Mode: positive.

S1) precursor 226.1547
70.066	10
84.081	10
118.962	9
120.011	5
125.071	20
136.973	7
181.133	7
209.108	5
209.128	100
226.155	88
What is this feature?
Ion C11H20N3O2+, likely [M+H]+ of C11H19N3O2; structure open. Eluted at 2.7 min.
Chance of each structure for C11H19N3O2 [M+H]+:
- NCCCCC1NC(=O)C2CCCN2C1=O (40%)
- not listed (60%)
Peaks:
- 226.155 = precursor
- 209.128 = C11H17N2O2+ (loss of NH3)
- 125.071 = C6H9N2O+ (loss of C5H11NO)
- 84.081 = C5H10N+ (loss of C6H10N2O2)
- 70.066 = C4H8N+ (loss of C7H12N2O2)

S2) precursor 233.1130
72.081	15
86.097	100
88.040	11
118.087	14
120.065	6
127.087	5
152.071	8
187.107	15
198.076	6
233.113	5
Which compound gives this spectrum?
Ion C9H17N2O5+, likely [M+H]+ of C9H16N2O5; structure open. Class: Carboxylic acids and derivatives. Eluted at 2.8 min.
Chance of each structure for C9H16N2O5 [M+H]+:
- Aspartyl-Valine, CC(C)C(NC(=O)C(N)CC(=O)O)C(=O)O (18%)
- not listed (82%)
Peaks:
- 233.113 = precursor
- 198.076 = C9H12NO4+ (loss of H2O + NH3)
- 187.107 = C8H15N2O3+ (loss of CH2O2)
- 152.071 = C8H10NO2+ (loss of CH7NO3)
- 127.087 = C6H11N2O+ (loss of C3H6O4)
- 120.065 = C4H10NO3+ (loss of C5H7NO2)
- 118.087 = C5H12NO2+ (loss of C4H5NO3)
- 88.040 = C3H6NO2+ (loss of C6H11NO3)
- 86.097 = C5H12N+ (loss of C4H5NO5)
- 72.081 = C4H10N+ (loss of C5H7NO5)

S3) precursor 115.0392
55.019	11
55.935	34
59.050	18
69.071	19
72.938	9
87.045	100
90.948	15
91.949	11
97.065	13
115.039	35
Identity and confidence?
Composition C5H7O3+; not identified further. Possibly formed in the source. Eluted at 3.9 min.
Peaks:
- 115.039 = precursor
- 87.045 = C4H7O2+ (loss of CO)
- 59.050 = C3H7O+ (loss of C2O2)
- 55.019 = C3H3O+ (loss of C2H4O2)

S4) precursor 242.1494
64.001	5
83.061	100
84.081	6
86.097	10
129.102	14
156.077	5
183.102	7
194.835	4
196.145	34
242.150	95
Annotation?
Composition C11H20N3O3+; not identified further. Class: Carboxylic acids and derivatives. Eluted at 4.2 min.
Peaks:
- 242.150 = precursor
- 196.145 = C10H18N3O+ (loss of CH2O2)
- 183.102 = C10H15O3+ (loss of CH5N3)
- 156.077 = C6H10N3O2+ (loss of C5H10O)
- 129.102 = C6H13N2O+ (loss of C5H7NO2)
- 86.097 = C5H12N+ (loss of C6H8N2O3)
- 84.081 = C5H10N+ (loss of C6H10N2O3)
- 83.061 = C4H7N2+ (loss of C7H13NO3)

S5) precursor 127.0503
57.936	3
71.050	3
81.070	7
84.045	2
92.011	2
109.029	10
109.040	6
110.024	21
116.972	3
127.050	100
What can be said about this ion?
Ion C5H7N2O2+, likely [M+H]+ of C5H6N2O2; structure open. Class: Diazines. Eluted at 4.4 min.
Chance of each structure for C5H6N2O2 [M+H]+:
- Thymine, Cc1cnc(O)nc1O (39%)
- 6-methyl-1H-pyrimidine-2,4-dione, Cc1cc(=O)[nH]c(=O)[nH]1 (8%)
- 2-amino-6-methyl-1,3-oxazin-4-one, Cc1cc(=O)nc(N)o1 (4%)
- not listed (49%)
Peaks:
- 127.050 = precursor
- 110.024 = C5H4NO2+ (loss of NH3)
- 109.040 = C5H5N2O+ (loss of H2O)
- 84.045 = C4H6NO+ (loss of HNCO)
- 71.050 = C4H7O+ (loss of CN2O)

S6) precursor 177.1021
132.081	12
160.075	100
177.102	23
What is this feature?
Ion C10H13N2O+, likely [M+H]+ of C10H12N2O; structure open. Eluted at 4.6 min.
Peaks:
- 177.102 = precursor
- 160.075 = C10H10NO+ (loss of NH3)
- 132.081 = C9H10N+ (loss of CH3NO)

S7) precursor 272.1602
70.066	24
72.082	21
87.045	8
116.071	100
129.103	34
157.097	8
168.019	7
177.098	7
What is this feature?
Ion C12H22N3O4+, likely [M+H]+ of C12H21N3O4; structure open. Eluted at 4.7 min.
Chance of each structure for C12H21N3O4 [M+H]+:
- Val-Gly-Pro, CC(C)C(N)C(=O)NCC(=O)N1CCCC1C(=O)O (8%)
- Gly-Val-Pro, CC(C)C(NC(=O)CN)C(=O)N1CCCC1C(=O)O (8%)
- not listed (84%)
Peaks:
- 157.097 = C7H13N2O2+ (loss of C5H9NO2)
- 129.103 = C6H13N2O+ (loss of C6H9NO3)
- 116.071 = C5H10NO2+ (loss of C7H12N2O2)
- 87.045 = C4H7O2+ (loss of C8H15N3O2)
- 72.082 = C4H10N+
- 70.066 = C4H8N+

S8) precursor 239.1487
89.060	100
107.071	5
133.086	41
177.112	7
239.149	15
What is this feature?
Composition C10H23O6+; not identified further. Class: Organooxygen compounds. Possibly formed in the source. Eluted at 5.6 min.
Peaks:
- 239.149 = precursor
- 177.112 = C8H17O4+ (loss of C2H6O2)
- 133.086 = C6H13O3+ (loss of C4H10O3)
- 107.071 = C4H11O3+ (loss of C6H12O3)
- 89.060 = C4H9O2+ (loss of C6H14O4)

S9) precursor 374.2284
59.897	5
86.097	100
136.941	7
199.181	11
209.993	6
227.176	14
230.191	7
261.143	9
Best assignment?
Ion C17H32N3O6+, likely [M+H]+ of C17H31N3O6; structure open. Eluted at 6.2 min.
Chance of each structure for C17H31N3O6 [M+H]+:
- Ile-Ile-Glu, CCC(C)C(N)C(=O)NC(C(=O)NC(CCC(=O)O)C(=O)O)C(C)CC (6%)
- Leu-Leu-Glu, CC(C)CC(N)C(=O)NC(CC(C)C)C(=O)NC(CCC(=O)O)C(=O)O (6%)
- Ile-Leu-Glu, CCC(C)C(N)C(=O)NC(CC(C)C)C(=O)NC(CCC(=O)O)C(=O)O (5%)
- not listed (83%)
Peaks:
- 230.191 = C16H24N+ (loss of CH8N2O6)
- 227.176 = C12H23N2O2+ (loss of C5H9NO4)
- 199.181 = C11H23N2O+ (loss of C6H9NO5)
- 86.097 = C5H12N+

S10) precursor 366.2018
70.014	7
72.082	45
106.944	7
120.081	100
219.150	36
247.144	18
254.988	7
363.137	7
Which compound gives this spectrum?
Ion C18H28N3O5+, likely [M+H]+ of C18H27N3O5; structure open. Class: Polypeptides. Eluted at 6.7 min.
Chance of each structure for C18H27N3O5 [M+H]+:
- Phe-Val-Thr, CC(C)C(NC(=O)C(N)Cc1ccccc1)C(=O)NC(C(=O)O)C(C)O (21%)
- Val-Phe-Thr, CC(C)C(N)C(=O)NC(Cc1ccccc1)C(=O)NC(C(=O)O)C(C)O (6%)
- not listed (73%)
Peaks:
- 247.144 = C14H19N2O2+ (loss of C4H9NO3)
- 219.150 = C13H19N2O+ (loss of C5H9NO4)
- 120.081 = C8H10N+
- 72.082 = C4H10N+

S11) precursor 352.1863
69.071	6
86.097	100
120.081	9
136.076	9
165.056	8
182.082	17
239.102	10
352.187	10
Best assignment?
Ion C17H26N3O5+, likely [M+H]+ of C17H25N3O5; structure open. Eluted at 6.8 min.
Chance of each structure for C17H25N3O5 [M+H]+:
- Ile-Gly-Tyr, CCC(C)C(N)C(=O)NCC(=O)NC(Cc1ccc(O)cc1)C(=O)O (47%)
- Gly-Leu-Tyr, CC(C)CC(NC(=O)CN)C(=O)NC(Cc1ccc(O)cc1)C(=O)O (5%)
- Leu-Gly-Tyr, CC(C)CC(N)C(=O)NCC(=O)NC(Cc1ccc(O)cc1)C(=O)O (3%)
- not listed (45%)
Peaks:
- 352.187 = precursor
- 182.082 = C9H12NO3+ (loss of C8H14N2O2)
- 165.056 = C9H9O3+ (loss of C8H17N3O2)
- 136.076 = C8H10NO+
- 120.081 = C8H10N+
- 86.097 = C5H12N+
- 69.071 = C5H9+

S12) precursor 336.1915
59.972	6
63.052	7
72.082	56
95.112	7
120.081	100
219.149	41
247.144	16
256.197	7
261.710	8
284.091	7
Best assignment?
Ion C17H26N3O4+, likely [M+H]+ of C17H25N3O4; structure open. Eluted at 6.9 min.
Chance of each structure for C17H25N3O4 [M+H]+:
- Phe-Val-Ala, CC(NC(=O)C(NC(=O)C(N)Cc1ccccc1)C(C)C)C(=O)O (12%)
- Val-Phe-Ala, CC(NC(=O)C(Cc1ccccc1)NC(=O)C(N)C(C)C)C(=O)O (8%)
- not listed (80%)
Peaks:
- 247.144 = C14H19N2O2+ (loss of C3H7NO2)
- 219.149 = C13H19N2O+ (loss of C4H7NO3)
- 120.081 = C8H10N+
- 72.082 = C4H10N+

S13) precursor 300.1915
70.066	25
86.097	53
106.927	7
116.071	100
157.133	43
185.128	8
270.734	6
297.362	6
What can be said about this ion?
Ion C14H26N3O4+, likely [M+H]+ of C14H25N3O4; structure open. Class: Carboxylic acids and derivatives. Eluted at 6.9 min.
Chance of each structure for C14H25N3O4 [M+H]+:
- Ala-Ile-Pro, CCC(C)C(NC(=O)C(C)N)C(=O)N1CCCC1C(=O)O (11%)
- Ala-Leu-Pro, CC(C)CC(NC(=O)C(C)N)C(=O)N1CCCC1C(=O)O (9%)
- not listed (80%)
Peaks:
- 157.133 = C8H17N2O+ (loss of C6H9NO3)
- 116.071 = C5H10NO2+ (loss of C9H16N2O2)
- 86.097 = C5H12N+
- 70.066 = C4H8N+

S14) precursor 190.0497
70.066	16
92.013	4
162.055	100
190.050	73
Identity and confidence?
Ion C10H8NO3+, likely [M+H]+ of C10H7NO3; structure open. Eluted at 7.0 min.
Chance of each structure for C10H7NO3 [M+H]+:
- Kynurenic acid, O=C(O)c1cc(=O)c2ccccc2[nH]1 (38%)
- (8-hydroxyquinolin-2-yl) formate, O=COc1ccc2cccc(O)c2n1 (6%)
- 8-hydroxy-2-quinolinecarboxylic acid, O=C(O)c1ccc2cccc(O)c2n1 (4%)
- not listed (52%)
Peaks:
- 190.050 = precursor
- 162.055 = C9H8NO2+ (loss of CO)

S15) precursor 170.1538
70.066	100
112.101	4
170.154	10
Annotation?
Ion C10H20NO+, likely [M+H]+ of C10H19NO; structure open. Eluted at 7.2 min.
Peaks:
- 170.154 = precursor
- 70.066 = C4H8N+ (loss of C6H12O)

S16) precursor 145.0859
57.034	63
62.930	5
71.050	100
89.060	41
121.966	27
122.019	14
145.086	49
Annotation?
Composition C7H13O3+; not identified further. Eluted at 7.3 min.
Chance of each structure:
- 1-butyrylglycerol, CCCC(=O)OCC(O)CO as [M+H-H2O]+ (30%)
- [(2R)-oxiran-2-yl]methyl butanoate, CCCC(=O)OCC1CO1 as [M+H]+ (5%)
- not listed (65%)
Peaks:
- 145.086 = precursor
- 89.060 = C4H9O2+ (loss of C3H4O)
- 71.050 = C4H7O+ (loss of C3H6O2)
- 57.034 = C3H5O+ (loss of C4H8O2)

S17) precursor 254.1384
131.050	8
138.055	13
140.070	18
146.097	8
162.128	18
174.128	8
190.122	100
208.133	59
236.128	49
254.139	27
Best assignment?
Ion C13H20NO4+, likely [M+H]+ of C13H19NO4; structure open. Eluted at 7.6 min.
Peaks:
- 254.139 = precursor
- 236.128 = C13H18NO3+ (loss of H2O)
- 208.133 = C12H18NO2+ (loss of CH2O2)
- 190.122 = C12H16NO+ (loss of CH2O2 + H2O)
- 174.128 = C12H16N+ (loss of CH4O4)
- 162.128 = C11H16N+ (loss of C2H4O4)
- 146.097 = C10H12N+ (loss of C3H8O4)
- 140.070 = C7H10NO2+ (loss of C6H10O2)
- 138.055 = C7H8NO2+ (loss of C6H12O2)
- 131.050 = C9H7O+ (loss of C4H13NO3)

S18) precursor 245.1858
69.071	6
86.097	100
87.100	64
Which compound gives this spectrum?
Ion C12H25N2O3+, likely [M+H]+ of C12H24N2O3; structure open. Class: Carboxylic acids and derivatives. Eluted at 7.9 min.
Chance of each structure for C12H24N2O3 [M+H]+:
- Isoleucylisoleucine, CCC(C)C(N)C(=O)NC(C(=O)O)C(C)CC (6%)
- Leucylleucine, CC(C)CC(N)C(=O)NC(CC(C)C)C(=O)O (5%)
- H-Leu-Ile-OH, CCC(C)C(NC(=O)C(N)CC(C)C)C(=O)O (5%)
- H-Ile-Leu-OH, CCC(C)C(N)C(=O)NC(CC(C)C)C(=O)O (4%)
- not listed (80%)
Peaks:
- 86.097 = C5H12N+ (loss of C7H13NO3)
- 69.071 = C5H9+ (loss of C7H16N2O3)

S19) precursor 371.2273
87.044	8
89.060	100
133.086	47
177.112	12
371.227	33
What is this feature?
Composition C16H35O9+; not identified further. Eluted at 8.4 min.
Peaks:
- 371.227 = precursor
- 177.112 = C8H17O4+ (loss of C8H18O5)
- 133.086 = C6H13O3+
- 89.060 = C4H9O2+
- 87.044 = C4H7O2+

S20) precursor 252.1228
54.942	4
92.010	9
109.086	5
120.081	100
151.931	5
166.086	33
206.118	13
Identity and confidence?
Ion C13H18NO4+, likely [M+H]+ of C13H17NO4; structure open. Class: Carboxylic acids and derivatives. Eluted at 10.6 min.
Peaks:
- 206.118 = C12H16NO2+ (loss of CH2O2)
- 166.086 = C9H12NO2+ (loss of C4H6O2)
- 120.081 = C8H10N+ (loss of C5H8O4)

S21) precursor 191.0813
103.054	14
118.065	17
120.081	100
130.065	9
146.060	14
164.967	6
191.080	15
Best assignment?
Ion C10H11N2O2+, likely [M+H]+ of C10H10N2O2; structure open. Eluted at 11.1 min.
Chance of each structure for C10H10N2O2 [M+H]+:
- 5-benzylhydantoin, O=C1NC(=O)C(Cc2ccccc2)N1 (36%)
- not listed (64%)
Peaks:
- 191.080 = precursor
- 146.060 = C9H8NO+ (loss of CH3NO)
- 130.065 = C9H8N+ (loss of CH3NO2)
- 120.081 = C8H10N+ (loss of C2HNO2)
- 118.065 = C8H8N+ (loss of C2H3NO2)
- 103.054 = C8H7+ (loss of C2H4N2O2)

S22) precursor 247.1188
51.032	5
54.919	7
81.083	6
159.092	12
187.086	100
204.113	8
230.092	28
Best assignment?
Ion C12H15N4O2+, likely [M+H]+ of C12H14N4O2; structure open. Eluted at 11.4 min.
Peaks:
- 230.092 = C12H12N3O2+ (loss of NH3)
- 204.113 = C11H14N3O+ (loss of HNCO)
- 187.086 = C11H11N2O+ (loss of CH4N2O)
- 159.092 = C10H11N2+ (loss of C2H4N2O2)

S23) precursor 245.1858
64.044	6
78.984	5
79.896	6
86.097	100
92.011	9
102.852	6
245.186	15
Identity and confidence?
Ion C12H25N2O3+, likely [M+H]+ of C12H24N2O3; structure open. Class: Carboxylic acids and derivatives. Eluted at 11.9 min.
Chance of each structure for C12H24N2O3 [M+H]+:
- Leucylleucine, CC(C)CC(N)C(=O)NC(CC(C)C)C(=O)O (30%)
- H-Leu-Ile-OH, CCC(C)C(NC(=O)C(N)CC(C)C)C(=O)O (6%)
- 2-[[(2S,3S)-2-amino-3-methylpentanoyl]amino]hexanoic acid, CCCCC(NC(=O)C(N)C(C)CC)C(=O)O (5%)
- H-Ile-Leu-OH, CCC(C)C(N)C(=O)NC(CC(C)C)C(=O)O (4%)
- not listed (55%)
Peaks:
- 245.186 = precursor
- 86.097 = C5H12N+ (loss of C7H13NO3)

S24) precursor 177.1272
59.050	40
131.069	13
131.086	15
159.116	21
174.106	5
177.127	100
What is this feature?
Composition C12H17O+; not identified further. Eluted at 13.7 min.
Peaks:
- 177.127 = precursor
- 159.116 = C12H15+ (loss of H2O)
- 131.086 = C10H11+ (loss of C2H6O)
- 59.050 = C3H7O+ (loss of C9H10)

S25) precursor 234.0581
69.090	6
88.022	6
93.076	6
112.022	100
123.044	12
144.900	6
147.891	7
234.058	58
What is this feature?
Formula C12H11NO2S ([M+H]+), rings plus double bonds: 8. No structure assigned. Eluted at 13.9 min.
Peaks:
- 234.058 = precursor
- 123.044 = C7H7O2+ (loss of C5H5NS)
- 112.022 = C5H6NS+ (loss of C7H6O2)
- 88.022 = C3H6NS+ (loss of C9H6O2)

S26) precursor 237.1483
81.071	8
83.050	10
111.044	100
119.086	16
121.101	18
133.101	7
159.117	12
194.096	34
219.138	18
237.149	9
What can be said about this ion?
Composition C14H21O3+; not identified further. Eluted at 18.3 min.
Chance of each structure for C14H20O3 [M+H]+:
- CC(=O)CCCC(C)=CC1CC(C)=CC(=O)O1 (7%)
- (4-hydroxyphenyl) octanoate, CCCCCCCC(=O)Oc1ccc(O)cc1 (6%)
- not listed (87%)
Peaks:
- 237.149 = precursor
- 219.138 = C14H19O2+ (loss of H2O)
- 159.117 = C12H15+ (loss of C2H6O3)
- 133.101 = C10H13+ (loss of C4H8O3)
- 121.101 = C9H13+ (loss of C5H8O3)
- 119.086 = C9H11+ (loss of C5H10O3)
- 111.044 = C6H7O2+ (loss of C8H14O)
- 83.050 = C5H7O+ (loss of C9H14O2)
- 81.071 = C6H9+ (loss of C8H12O3)

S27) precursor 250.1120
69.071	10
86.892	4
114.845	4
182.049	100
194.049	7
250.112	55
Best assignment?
Ion C11H16N5S+, likely [M+H]+ of C11H15N5S; structure open. Eluted at 19.0 min.
Chance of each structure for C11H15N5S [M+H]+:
- N-(3-methylbut-2-enyl)-2-methylsulfanyl-7H-purin-6-amine, CSc1nc(NCC=C(C)C)c2[nH]cnc2n1 (22%)
- not listed (78%)
Peaks:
- 250.112 = precursor
- 182.049 = C6H8N5S+ (loss of C5H8)
- 69.071 = C5H9+ (loss of C6H7N5S)

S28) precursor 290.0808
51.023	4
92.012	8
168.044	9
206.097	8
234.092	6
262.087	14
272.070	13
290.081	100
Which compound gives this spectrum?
Ion C18H12NO3+, likely [M+H]+ of C18H11NO3; structure open. Eluted at 20.4 min.
Peaks:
- 290.081 = precursor
- 262.087 = C17H12NO2+ (loss of CO)
- 234.092 = C16H12NO+ (loss of C2O2)
- 206.097 = C15H12N+ (loss of C3O3)
- 168.044 = C11H6NO+ (loss of C7H6O2)
- 51.023 = C4H3+

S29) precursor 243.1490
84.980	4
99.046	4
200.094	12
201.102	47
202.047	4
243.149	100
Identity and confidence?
Ion C15H19N2O+, likely [M+H]+ of C15H18N2O; structure open. Eluted at 21.3 min.
Peaks:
- 243.149 = precursor
- 201.102 = C12H13N2O+ (loss of C3H6)
- 200.094 = C12H12N2O+•

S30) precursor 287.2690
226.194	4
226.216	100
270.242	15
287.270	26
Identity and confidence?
Ion C16H35N2O2+, likely [M+H]+ of C16H34N2O2; structure open. Eluted at 22.5 min.
Chance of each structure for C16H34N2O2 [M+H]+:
- N-[2-(2-hydroxyethylamino)ethyl]dodecanamide, CCCCCCCCCCCC(=O)NCCNCCO (47%)
- N-(2-aminoethyl)-N-(2-hydroxyethyl)dodecanamide, CCCCCCCCCCCC(=O)N(CCN)CCO (5%)
- not listed (48%)
Peaks:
- 287.270 = precursor
- 226.216 = C14H28NO+ (loss of C2H7NO)

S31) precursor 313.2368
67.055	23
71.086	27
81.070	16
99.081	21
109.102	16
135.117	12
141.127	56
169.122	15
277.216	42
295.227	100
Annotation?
Composition C18H33O4+; not identified further. Eluted at 23.0 min.
Peaks:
- 295.227 = C18H31O3+ (loss of H2O)
- 277.216 = C18H29O2+ (loss of 2 H2O)
- 169.122 = C10H17O2+ (loss of C8H16O2)
- 141.127 = C9H17O+ (loss of C9H16O3)
- 135.117 = C10H15+ (loss of C8H18O4)
- 109.102 = C8H13+
- 99.081 = C6H11O+
- 81.070 = C6H9+
- 71.086 = C5H11+
- 67.055 = C5H7+

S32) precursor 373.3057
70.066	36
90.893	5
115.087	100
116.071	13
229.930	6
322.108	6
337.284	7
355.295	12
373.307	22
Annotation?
Ion C20H41N2O4+, likely [M+H]+ of C20H40N2O4; structure open. Class: Carboxylic acids and derivatives. Eluted at 24.2 min.
Peaks:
- 373.307 = precursor
- 116.071 = C5H10NO2+
- 115.087 = C5H11N2O+
- 70.066 = C4H8N+

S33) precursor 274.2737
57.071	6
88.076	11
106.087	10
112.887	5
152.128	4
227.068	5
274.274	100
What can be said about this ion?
Composition C16H36NO2+; not identified further. Eluted at 24.2 min.
Chance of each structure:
- Palmitic acid, CCCCCCCCCCCCCCCC(=O)O as [M+NH4]+ (30%)
- Lauryldiethanolamine, CCCCCCCCCCCCN(CCO)CCO as [M+H]+ (30%)
- not listed (40%)
Peaks:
- 274.274 = precursor
- 106.087 = C4H12NO2+ (loss of C12H24)
- 88.076 = C4H10NO+ (loss of C12H26O)
- 57.071 = C4H9+

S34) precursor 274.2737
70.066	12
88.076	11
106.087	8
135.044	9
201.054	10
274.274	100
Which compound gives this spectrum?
Composition C16H36NO2+; not identified further. Eluted at 24.6 min.
Chance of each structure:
- Palmitic acid, CCCCCCCCCCCCCCCC(=O)O as [M+NH4]+ (30%)
- Lauryldiethanolamine, CCCCCCCCCCCCN(CCO)CCO as [M+H]+ (16%)
- not listed (54%)
Peaks:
- 274.274 = precursor
- 106.087 = C4H12NO2+ (loss of C12H24)
- 88.076 = C4H10NO+ (loss of C12H26O)
- 70.066 = C4H8N+

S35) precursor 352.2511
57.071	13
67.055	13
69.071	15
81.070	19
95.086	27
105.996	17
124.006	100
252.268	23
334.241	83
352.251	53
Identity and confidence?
Ion C17H38NO4S+, likely [M+H]+ of C17H37NO4S; structure open. Class: Organic sulfonic acids and derivatives. Eluted at 27.6 min.
Chance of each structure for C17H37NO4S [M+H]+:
- Capnine, CC(C)CCCCCCCCCCCC(O)C(N)CS(=O)(=O)O (30%)
- CCCCCCCCCCCCCCC(O)C(N)CS(=O)(=O)O (in silico) (8%)
- not listed (62%)
Peaks:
- 352.251 = precursor
- 124.006 = C2H6NO3S+
- 105.996 = C2H4NO2S+
- 95.086 = C7H11+
- 81.070 = C6H9+
- 69.071 = C5H9+
- 67.055 = C5H7+
- 57.071 = C4H9+

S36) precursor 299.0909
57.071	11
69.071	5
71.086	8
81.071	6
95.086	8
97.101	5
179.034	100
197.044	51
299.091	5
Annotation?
Composition C17H15O5+; not identified further. Eluted at 30.1 min.
Chance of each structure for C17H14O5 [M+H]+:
- Isoneobavachalcone, COc1cc(O)c(C=O)cc1C(=O)C=Cc1ccc(O)cc1 (7%)
- COc1cc(O)c(C(=O)C=Cc2ccc(O)cc2)cc1C=O (6%)
- not listed (87%)
Peaks:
- 299.091 = precursor
- 197.044 = C9H9O5+ (loss of C8H6)
- 179.034 = C9H7O4+ (loss of C8H8O)
- 81.071 = C6H9+
- 69.071 = C5H9+

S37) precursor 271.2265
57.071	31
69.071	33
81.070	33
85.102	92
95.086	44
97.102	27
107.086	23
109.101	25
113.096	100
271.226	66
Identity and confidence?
Level 3: related to FA 18:1;O2, with -C2H4O (-44.0262 Da). (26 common, 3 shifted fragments) So [M+H]+ of C16H30O3. The link is tentative. Eluted at 33.1 min.
Peaks:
- 271.226 = precursor
- 113.096 = C7H13O+ (loss of C9H18O2)
- 109.101 = C8H13+ (loss of C8H18O3)
- 107.086 = C8H11+ (loss of C8H20O3)
- 97.102 = C7H13+ (loss of C9H18O3)
- 95.086 = C7H11+ (loss of C9H20O3)
- 85.102 = C6H13+ (loss of C10H18O3)
- 81.070 = C6H9+ (loss of C10H22O3)
- 69.071 = C5H9+
- 57.071 = C4H9+

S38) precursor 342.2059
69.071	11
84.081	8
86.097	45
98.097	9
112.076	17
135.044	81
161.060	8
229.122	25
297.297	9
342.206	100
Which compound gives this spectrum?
Composition C21H28NO3+; not identified further. Class: Benzodioxoles. Eluted at 33.6 min.
Peaks:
- 342.206 = precursor
- 229.122 = C15H17O2+ (loss of C6H11NO)
- 161.060 = C10H9O2+ (loss of C11H19NO)
- 135.044 = C8H7O2+
- 112.076 = C6H10NO+
- 98.097 = C6H12N+
- 86.097 = C5H12N+
- 84.081 = C5H10N+
- 69.071 = C5H9+

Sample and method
Instrument: Q Exactive
Sample metadata: material: sewage sludge; method: iterative inclusion list acquisition
Project: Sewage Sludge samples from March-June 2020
